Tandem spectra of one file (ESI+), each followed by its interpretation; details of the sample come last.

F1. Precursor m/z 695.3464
strong (>30%): 129.101 148.057 199.179 [C11H23N2O+]
medium (5-30%): 110.071 185.084 [C7H10FN4O+] 200.180 [C12H23FN+] 202.077 [C11H9FN3+] 226.073 274.105 368.121 381.152 413.162 614.342 621.329
Result: Ion C38H44FN8O4+; neutral C38H43FN8O4, RDBE 21; structure open. Elutes at 3.4 min.

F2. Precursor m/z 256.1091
strong (>30%): 130.066 [C9H8N+] 131.073 132.080 [C9H10N+] 139.030 [C8H8Cl+] 141.028 166.041 [C9H9ClN+ (loss of C4H10O2)] 167.049 238.098 [C13H17ClNO+ (loss of H2O)] 240.097
medium (5-30%): 103.055 [C8H7+] 167.026 [C9H8ClO+ (loss of C4H11NO)] 168.041 169.045 239.102
Result: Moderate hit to Radafaxine, CC1NC(C)(C)COC1(O)c1cccc(Cl)c1; C13H18ClNO2 as [M+H]+. The formula is firmer than the structure. (Organoheterocyclic compounds / Oxazinanes). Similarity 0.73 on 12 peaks. Elutes at 3.5 min.

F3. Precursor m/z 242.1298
strong (>30%): 131.073 168.057 [C9H11ClN+ (loss of C4H10O)]
medium (5-30%): 115.055 [C9H7+] 116.062 130.064 132.079 133.088 139.031 [C8H8Cl+] 141.027 151.030 153.030 166.041 169.060 170.054
Result: Best structure, with high confidence: threo-Dihydrobupropion, CC(NC(C)(C)C)C(O)c1cccc(Cl)c1 (C13H20ClNO, [M+H]+). Likely class: Benzene and substituted derivatives. Elutes at 4.2 min.
Possible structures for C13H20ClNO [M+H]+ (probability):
- threo-Dihydrobupropion, CC(NC(C)(C)C)C(O)c1cccc(Cl)c1 (93%)
- none of these (7%)

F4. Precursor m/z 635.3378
strong (>30%): 120.082 129.102 143.117 [C7H15N2O+] 159.075 [C6H11N2O3+] 166.086 [C9H12NO2+] 171.112 [C8H15N2O2+] 187.071 226.154 [C11H20N3O2+] 277.117 284.196 295.131 300.153 442.262 465.236
Result: Ion C30H47N6O9+, likely [M+H]+ of C30H46N6O9; structure open. Elutes at 5.0 min.

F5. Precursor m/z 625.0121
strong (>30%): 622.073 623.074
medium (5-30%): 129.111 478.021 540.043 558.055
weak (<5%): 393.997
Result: Unassigned. Elutes at 5.3 min.

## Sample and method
Sample origin: Homo sapiens
Mass spectrometer: maXis
Material: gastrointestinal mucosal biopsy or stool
Method: aqueous extract, maXis
Study: Human dataset
